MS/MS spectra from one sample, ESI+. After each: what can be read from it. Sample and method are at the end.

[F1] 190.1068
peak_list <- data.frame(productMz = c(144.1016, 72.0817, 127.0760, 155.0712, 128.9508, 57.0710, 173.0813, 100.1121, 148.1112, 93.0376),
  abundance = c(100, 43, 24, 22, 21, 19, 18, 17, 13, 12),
  annotation = c("C7H14NO2+ (loss of CH2O2)", "C4H10N+", "C7H11O2+ (loss of CH5NO2)", "C8H11O3+ (loss of H2O + NH3)", NA, "C4H9+", "C8H13O4+ (loss of NH3)", "C6H14N+ (loss of C2H2O4)", NA, NA))
Annotation: Composition C8H16NO4+; not identified further. Estimated probability 1.00. RT 350 s. Energy setting: 30.

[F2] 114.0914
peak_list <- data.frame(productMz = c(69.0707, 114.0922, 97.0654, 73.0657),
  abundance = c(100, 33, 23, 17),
  annotation = c("C5H9+ (loss of CH3NO)", "precursor", "C6H9O+ (loss of NH3)", "C4H9O+ (loss of C2H3N)"))
Annotation: Composition C6H12NO+; not identified further. Estimated probability 1.00. RT 357 s. Energy setting: 30.

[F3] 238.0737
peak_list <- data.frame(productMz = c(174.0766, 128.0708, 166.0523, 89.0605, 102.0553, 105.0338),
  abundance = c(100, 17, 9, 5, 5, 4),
  annotation = c("C7H12NO4+ (loss of CH4OS)", "C6H10NO2+", NA, "C4H9O2+", "C4H8NO2+", "C7H5O+"))
Annotation: C8H16NO5S+; most likely C8H15NO5S as [M+H]+. No structure assigned. Class: Carboxylic acids and derivatives. Estimated probability 0.99. RT 359 s. Energy setting: 30.
Ranked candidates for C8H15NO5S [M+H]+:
  CC(O)C(=O)NC(CCS(C)=O)C(=O)O (in silico): 20%
  other: 80%

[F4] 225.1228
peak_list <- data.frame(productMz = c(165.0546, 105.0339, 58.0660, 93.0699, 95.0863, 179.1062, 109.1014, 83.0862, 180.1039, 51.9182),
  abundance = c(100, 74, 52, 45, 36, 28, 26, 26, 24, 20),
  annotation = c("C9H9O3+ (loss of C2H8N2)", "C7H5O+", "C3H8N+", "C7H9+", "C7H11+", NA, "C8H13+", "C6H11+", NA, NA))
Annotation: Composition C11H17N2O3+; not identified further. Estimated probability 0.99. RT 360 s. Energy setting: 30.

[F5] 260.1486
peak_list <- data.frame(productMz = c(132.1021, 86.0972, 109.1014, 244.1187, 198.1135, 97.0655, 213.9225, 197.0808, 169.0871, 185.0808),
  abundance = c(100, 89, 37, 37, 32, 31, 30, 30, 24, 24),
  annotation = c("C6H14NO2+", "C5H12N+", "C8H13+", "C11H18NO5+ (loss of CH4)", "C10H16NO3+ (loss of C2H6O2)", "C6H9O+", NA, "C10H13O4+ (loss of C2H9NO)", "C9H13O3+ (loss of C3H9NO2)", "C9H13O4+ (loss of C3H9NO)"))
Annotation: C12H22NO5+; most likely C12H21NO5 as [M+H]+. No structure assigned. Estimated probability 0.94. RT 361 s. Energy setting: 30.
Ranked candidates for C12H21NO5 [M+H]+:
  6-[(1-carboxy-3-methylbutyl)amino]-6-oxohexanoic acid, CC(C)CC(NC(=O)CCCCC(=O)O)C(=O)O (in silico): 8%
  CC(C)CC(NC(=O)CC(C)CC(=O)O)C(=O)O: 6%
  other: 86%

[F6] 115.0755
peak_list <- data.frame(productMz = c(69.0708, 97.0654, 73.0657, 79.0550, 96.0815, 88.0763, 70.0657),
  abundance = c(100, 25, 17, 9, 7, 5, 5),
  annotation = c("C5H9+ (loss of CH2O2)", "C6H9O+ (loss of H2O)", "C4H9O+ (loss of C2H2O)", "C6H7+ (loss of 2 H2O)", NA, NA, NA))
Annotation: C6H11O2+; most likely C6H10O2 as [M+H]+. No structure assigned. Estimated probability 0.96. RT 361 s. Energy setting: 30.

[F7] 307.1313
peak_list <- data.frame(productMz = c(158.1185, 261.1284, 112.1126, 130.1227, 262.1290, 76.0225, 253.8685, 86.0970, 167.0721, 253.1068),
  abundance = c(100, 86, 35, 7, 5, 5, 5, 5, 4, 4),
  annotation = c("C8H16NO2+", "C11H21N2O3S+ (loss of CH2O2)", "C7H14N+", "C7H16NO+", NA, "C2H6NS+", NA, "C5H12N+", NA, NA))
Annotation: C12H23N2O5S+; most likely C12H22N2O5S as [M+H]+. No structure assigned. Estimated probability 0.98. RT 375 s. Energy setting: 30.
Ranked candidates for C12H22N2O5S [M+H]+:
  CCC(C)C(NC(C)C(=O)NC(CS)C(=O)O)C(=O)O (in silico): 15%
  other: 85%

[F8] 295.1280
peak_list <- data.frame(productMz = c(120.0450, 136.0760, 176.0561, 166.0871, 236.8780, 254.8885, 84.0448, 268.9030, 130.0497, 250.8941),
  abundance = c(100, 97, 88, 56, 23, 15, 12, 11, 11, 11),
  annotation = c("C7H6NO+", "C8H10NO+", "C6H10NO5+", "C9H12NO2+", NA, NA, "C4H6NO+", NA, "C5H8NO3+", NA))
Annotation: C14H19N2O5+; most likely C14H18N2O5 as [M+H]+. No structure assigned. Estimated probability 1.00. RT 377 s. Energy setting: 30.
Ranked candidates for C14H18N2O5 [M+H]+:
  Glutamylphenylalanine, NC(CCC(=O)NC(Cc1ccccc1)C(=O)O)C(=O)O: 36%
  other: 64%

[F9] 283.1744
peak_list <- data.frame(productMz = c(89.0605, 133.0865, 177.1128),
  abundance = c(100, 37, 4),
  annotation = c("C4H9O2+ (*CCOCCO)", "C6H13O3+ (*CCOCCOCCO)", "C8H17O4+ (*CCOCCOCCOCCO)"))
Annotation: Putatively Hexaethylene glycol (C12H26O7, [M+H]+): OCCOCCOCCOCCOCCOCCO. RT 378 s. Energy setting: 30.

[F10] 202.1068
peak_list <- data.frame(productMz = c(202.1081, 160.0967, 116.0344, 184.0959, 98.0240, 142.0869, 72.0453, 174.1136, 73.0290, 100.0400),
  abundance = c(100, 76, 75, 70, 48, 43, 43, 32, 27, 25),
  annotation = c("precursor", "C7H14NO3+ (loss of C2H2O)", "C4H6NO3+ (loss of C5H10O)", NA, "C4H4NO2+", "C7H12NO2+ (loss of C2H4O2)", "C3H6NO+", "C8H16NO3+ (loss of CO)", "C3H5O2+", "C4H6NO2+"))
Annotation: Composition C9H16NO4+; not identified further. May be an in-source fragment. Estimated probability 1.00. RT 383 s. Energy setting: 30.

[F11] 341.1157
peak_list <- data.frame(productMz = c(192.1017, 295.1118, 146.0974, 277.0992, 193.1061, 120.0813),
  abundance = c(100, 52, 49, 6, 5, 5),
  annotation = c("C11H14NO2+", "C14H19N2O3S+ (loss of CH2O2)", "C10H12N+", NA, NA, "C8H10N+"))
Annotation: C15H21N2O5S+; most likely C15H20N2O5S as [M+H]+. No structure assigned. Class: Carboxylic acids and derivatives. Estimated probability 1.00. RT 391 s. Energy setting: 30.
Ranked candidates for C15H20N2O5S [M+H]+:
  CC(NC(Cc1ccccc1)C(=O)O)C(=O)NC(CS)C(=O)O (in silico): 15%
  CC(NC(Cc1ccccc1)C(=O)NC(CS)C(=O)O)C(=O)O (in silico): 4%
  other: 81%

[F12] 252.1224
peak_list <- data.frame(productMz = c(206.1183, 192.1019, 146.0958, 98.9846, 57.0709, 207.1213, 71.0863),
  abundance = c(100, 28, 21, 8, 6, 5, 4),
  annotation = c("C12H16NO2+ (loss of CH2O2)", "C11H14NO2+ (loss of C2H4O2)", NA, NA, "C4H9+", NA, "C5H11+"))
Annotation: C13H18NO4+; most likely C13H17NO4 as [M+H]+. No structure assigned. Estimated probability 0.96. RT 393 s. Energy setting: 30.
Ranked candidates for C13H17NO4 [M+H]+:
  COC(=O)C(C)NC(Cc1ccccc1)C(=O)O (in silico): 10%
  1-methyl hydrogen 3-phenyl-2(s),2'(s)-iminodipropionate, COC(=O)C(Cc1ccccc1)NC(C)C(=O)O: 8%
  CC(CC(=O)O)NC(Cc1ccccc1)C(=O)O (in silico): 4%
  other: 78%

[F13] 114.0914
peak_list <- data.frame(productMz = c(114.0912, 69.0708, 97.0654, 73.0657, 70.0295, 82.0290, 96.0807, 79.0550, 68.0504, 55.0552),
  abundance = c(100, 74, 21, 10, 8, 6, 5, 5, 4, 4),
  annotation = c("precursor", "C5H9+ (loss of CH3NO)", "C6H9O+ (loss of NH3)", "C4H9O+ (loss of C2H3N)", "C3H4NO+ (loss of C3H8)", NA, "C6H10N+ (loss of H2O)", "C6H7+ (loss of H2O + NH3)", "C4H6N+ (loss of C2H6O)", "C4H7+ (loss of C2H5NO)"))
Annotation: Composition C6H12NO+; not identified further. Estimated probability 1.00. RT 394 s. Energy setting: 30.

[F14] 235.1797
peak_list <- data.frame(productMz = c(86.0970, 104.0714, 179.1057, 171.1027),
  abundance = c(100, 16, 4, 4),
  annotation = c("C5H12N+", NA, NA, NA))
Annotation: C14H23N2O+; most likely C14H22N2O as [M+H]+. No structure assigned. Estimated probability 0.99. RT 396 s. Energy setting: 30.

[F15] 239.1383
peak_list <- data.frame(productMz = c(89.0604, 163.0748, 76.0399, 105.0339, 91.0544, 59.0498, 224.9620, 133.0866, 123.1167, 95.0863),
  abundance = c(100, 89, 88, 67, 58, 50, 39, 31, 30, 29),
  annotation = c(NA, NA, "C2H6NO2+", "C7H5O+", "C7H7+", "C3H7O+", NA, NA, "C9H15+", "C7H11+"))
Annotation: C12H19N2O3+; most likely C12H15NO3 as [M+NH4]+. No structure assigned. Estimated probability 0.96. RT 398 s. Energy setting: 30.
Ranked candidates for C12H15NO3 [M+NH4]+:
  Carbofuran, CNC(=O)Oc1cccc2c1OC(C)(C)C2: 35%
  other: 65%

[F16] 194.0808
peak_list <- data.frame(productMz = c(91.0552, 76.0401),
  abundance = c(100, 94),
  annotation = c("C7H7+ benzyl/tropylium", "C2H6NO2+"))
Annotation: C10H11NO3, seen as [M+H]+; assigned to Phenylacetylglycine, O=C(O)CNC(=O)Cc1ccccc1. Estimated probability 0.93. RT 400 s. Energy setting: 30.
Ranked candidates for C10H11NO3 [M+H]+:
  Phenylacetylglycine, O=C(O)CNC(=O)Cc1ccccc1: 93%
  other: 7%

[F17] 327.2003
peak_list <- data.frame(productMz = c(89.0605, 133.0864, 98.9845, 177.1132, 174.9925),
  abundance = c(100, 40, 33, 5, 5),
  annotation = c("C4H9O2+ (*CCOCCO)", "C6H13O3+ (*CCOCCOCCO)", NA, "C8H17O4+ (*CCOCCOCCOCCO)", NA))
Annotation: C14H30O8, seen as [M+H]+; assigned to heptaethylene glycol, OCCOCCOCCOCCOCCOCCOCCO. Estimated probability 0.96. RT 413 s. Energy setting: 30.
Ranked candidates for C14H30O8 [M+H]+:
  heptaethylene glycol, OCCOCCOCCOCCOCCOCCOCCO: 96%
  other: 4%

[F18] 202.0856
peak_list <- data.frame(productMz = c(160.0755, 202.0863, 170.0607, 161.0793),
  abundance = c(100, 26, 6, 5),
  annotation = c("C10H10NO+ (loss of C2H2O)", "precursor", "C11H8NO+ (loss of CH4O)", NA))
Annotation: Composition C12H12NO2+; not identified further. Estimated probability 0.99. RT 419 s. Energy setting: 30.

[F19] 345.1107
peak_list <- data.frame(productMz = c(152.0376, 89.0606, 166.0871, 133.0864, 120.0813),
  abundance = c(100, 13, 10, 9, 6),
  annotation = c("C4H10NO3S+", "C4H9O2+", "C9H12NO2+", "C6H13O3+", "C8H10N+"))
Annotation: C14H21N2O6S+; most likely C14H20N2O6S as [M+H]+. No structure assigned. Estimated probability 0.99. RT 429 s. Energy setting: 30.
Ranked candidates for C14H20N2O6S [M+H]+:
  CC(NCCS(=O)(=O)O)C(=O)NC(Cc1ccccc1)C(=O)O (in silico): 21%
  other: 79%

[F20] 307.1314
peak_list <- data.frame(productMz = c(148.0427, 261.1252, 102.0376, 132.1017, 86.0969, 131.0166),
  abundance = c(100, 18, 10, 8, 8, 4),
  annotation = c("C5H10NO2S+", NA, "C4H8NS+", "C6H14NO2+", "C5H12N+", "C5H7O2S+"))
Annotation: C12H23N2O5S+; most likely C12H22N2O5S as [M+H]+. No structure assigned. Class: Carboxylic acids and derivatives. Estimated probability 1.00. RT 431 s. Energy setting: 30.

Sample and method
Sample origin: Homo sapiens
Acquired on: Agilent 6545 QTOF
Preparation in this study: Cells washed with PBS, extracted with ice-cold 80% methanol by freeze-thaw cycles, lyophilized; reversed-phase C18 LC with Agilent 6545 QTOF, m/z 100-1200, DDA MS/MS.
Extract: 80% methanol
Genotype: control (empty vector)
Strain: MDA-MB-231
Material: breast cancer cells
Sample: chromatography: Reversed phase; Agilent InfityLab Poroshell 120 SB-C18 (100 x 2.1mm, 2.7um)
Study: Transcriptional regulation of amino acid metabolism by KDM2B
